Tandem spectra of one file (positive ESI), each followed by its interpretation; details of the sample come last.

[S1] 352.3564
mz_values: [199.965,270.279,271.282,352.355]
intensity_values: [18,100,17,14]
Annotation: Ion C23H46NO+, likely [M+H]+ of C23H45NO; structure open. It comes off at 9.4 min.
Chance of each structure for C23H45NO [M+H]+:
N-cyclohexylheptadecanamide, CCCCCCCCCCCCCCCCC(=O)NC1CCCCC1: 0.25
CCCCCCCCCCCCCCCC(=O)N(C)C1CCCCC1 (in silico): 0.04
other: 0.71

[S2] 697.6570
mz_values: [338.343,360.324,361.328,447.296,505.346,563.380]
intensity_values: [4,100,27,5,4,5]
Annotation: The ion is C44H86N2NaO2+. It comes off at 9.1 min.

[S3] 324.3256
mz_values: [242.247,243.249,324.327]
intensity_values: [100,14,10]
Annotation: Ion C21H42NO+, likely [M+H]+ of C21H41NO; structure open. It comes off at 8.7 min.
Chance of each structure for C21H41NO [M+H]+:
CCCCCCCCCCCCCCC(=O)NC1CCCCC1 (in silico): 0.10
other: 0.90

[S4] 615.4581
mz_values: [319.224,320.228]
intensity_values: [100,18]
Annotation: The ion is C36H64NaO6+. Class: Fatty Acyls. It comes off at 7.1 min.

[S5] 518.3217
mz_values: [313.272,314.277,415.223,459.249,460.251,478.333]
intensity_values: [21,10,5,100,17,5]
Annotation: [M+Na]+ of LPC 16:0, C24H50NO7P. It comes off at 6.5 min.

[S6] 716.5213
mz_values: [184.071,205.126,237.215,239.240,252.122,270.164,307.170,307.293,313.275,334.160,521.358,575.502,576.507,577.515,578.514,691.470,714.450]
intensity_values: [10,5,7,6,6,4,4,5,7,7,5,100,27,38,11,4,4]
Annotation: The ion is C39H75NO8P+. Class: Glycerophospholipids. It comes off at 8.7 min.

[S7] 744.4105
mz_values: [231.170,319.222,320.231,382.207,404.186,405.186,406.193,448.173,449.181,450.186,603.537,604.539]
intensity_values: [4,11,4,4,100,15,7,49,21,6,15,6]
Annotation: No annotation. It comes off at 7.1 min.

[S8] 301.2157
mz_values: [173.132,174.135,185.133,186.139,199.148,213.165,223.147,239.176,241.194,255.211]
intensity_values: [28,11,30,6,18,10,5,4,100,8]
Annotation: The ion is C20H29O2+. It comes off at 7.2 min.

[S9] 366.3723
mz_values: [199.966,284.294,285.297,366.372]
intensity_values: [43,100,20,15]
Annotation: Ion C24H48NO+, likely [M+H]+ of C24H47NO; structure open. It comes off at 9.6 min.
Chance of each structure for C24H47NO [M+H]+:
N-cyclohexyloctadecanamide, CCCCCCCCCCCCCCCCCC(=O)NC1CCCCC1: 0.47
other: 0.53

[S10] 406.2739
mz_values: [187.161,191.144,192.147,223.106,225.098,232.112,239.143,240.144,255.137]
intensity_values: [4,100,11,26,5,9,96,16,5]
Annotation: Ion C27H36NO2+, likely [M+NH4]+ of C27H32O2; structure open. Class: Benzene and substituted derivatives. It comes off at 7.4 min.

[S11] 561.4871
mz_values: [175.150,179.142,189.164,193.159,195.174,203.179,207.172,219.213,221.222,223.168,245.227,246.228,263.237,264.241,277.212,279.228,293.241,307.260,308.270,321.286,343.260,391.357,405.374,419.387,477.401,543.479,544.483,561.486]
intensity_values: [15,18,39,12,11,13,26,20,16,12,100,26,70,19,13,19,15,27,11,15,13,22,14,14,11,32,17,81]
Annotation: The ion is C36H65O4+. It comes off at 8.1 min.

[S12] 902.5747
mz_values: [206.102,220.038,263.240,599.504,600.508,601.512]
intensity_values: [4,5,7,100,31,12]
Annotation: The ion is C47H85NO13P+. Class: Glycerophospholipids. It comes off at 9.7 min.

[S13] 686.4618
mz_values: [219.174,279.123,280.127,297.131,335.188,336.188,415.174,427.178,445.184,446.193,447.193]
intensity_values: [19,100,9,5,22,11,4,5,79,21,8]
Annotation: The ion is C40H64NO8+. Class: Benzene and substituted derivatives. It comes off at 8.9 min.

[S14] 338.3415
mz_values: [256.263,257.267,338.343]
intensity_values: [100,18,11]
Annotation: Ion C22H44NO+, likely [M+H]+ of C22H43NO; structure open. It comes off at 9.0 min.
Chance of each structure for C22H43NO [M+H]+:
N-cyclohexylhexadecanamide, CCCCCCCCCCCCCCCC(=O)NC1CCCCC1: 0.59
other: 0.41

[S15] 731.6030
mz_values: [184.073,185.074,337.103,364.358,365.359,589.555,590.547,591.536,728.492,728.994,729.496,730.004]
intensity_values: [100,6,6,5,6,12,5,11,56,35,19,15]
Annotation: Level 3: SM 36:1;O2 | C41H83N2O6P | [M+H]+. Sum composition; the individual chains are not resolved. It comes off at 9.3 min.

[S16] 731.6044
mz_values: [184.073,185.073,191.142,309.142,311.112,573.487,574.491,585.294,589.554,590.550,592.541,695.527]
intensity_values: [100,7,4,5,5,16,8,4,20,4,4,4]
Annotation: Level 3: SM 36:1;O2 | C41H83N2O6P | [M+H]+. It comes off at 9.0 min.

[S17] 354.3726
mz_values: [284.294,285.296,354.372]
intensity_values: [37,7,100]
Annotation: Ion C23H48NO+, likely [M+H]+ of C23H47NO; structure open. It comes off at 9.6 min.

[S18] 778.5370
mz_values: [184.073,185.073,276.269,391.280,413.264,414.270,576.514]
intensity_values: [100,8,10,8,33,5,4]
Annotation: Lipid: PC 36:6 (C44H76NO8P, [M+H]+). It comes off at 9.3 min.

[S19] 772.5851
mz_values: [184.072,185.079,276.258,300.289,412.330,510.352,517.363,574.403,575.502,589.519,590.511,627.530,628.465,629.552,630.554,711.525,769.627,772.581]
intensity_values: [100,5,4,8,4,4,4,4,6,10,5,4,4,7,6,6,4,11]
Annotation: The ion is C43H83NO8P+. Class: Glycerophospholipids. It comes off at 9.4 min.

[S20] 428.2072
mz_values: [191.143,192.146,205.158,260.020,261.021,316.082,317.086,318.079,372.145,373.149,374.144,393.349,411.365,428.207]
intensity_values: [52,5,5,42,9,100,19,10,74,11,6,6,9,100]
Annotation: Ion C25H34NOS2+, likely [M+H]+ of C25H33NOS2; structure open. Class: Benzothiazoles. It comes off at 9.4 min.

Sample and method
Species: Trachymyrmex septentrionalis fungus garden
Acquired on: maXis
Study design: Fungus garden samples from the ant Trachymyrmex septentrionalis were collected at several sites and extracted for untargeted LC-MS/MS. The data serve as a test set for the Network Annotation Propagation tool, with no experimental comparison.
Extract: dichloromethane/methanol
Method: C18 reversed phase, ESI, maXis Q-TOF
Material: fungus garden
Title: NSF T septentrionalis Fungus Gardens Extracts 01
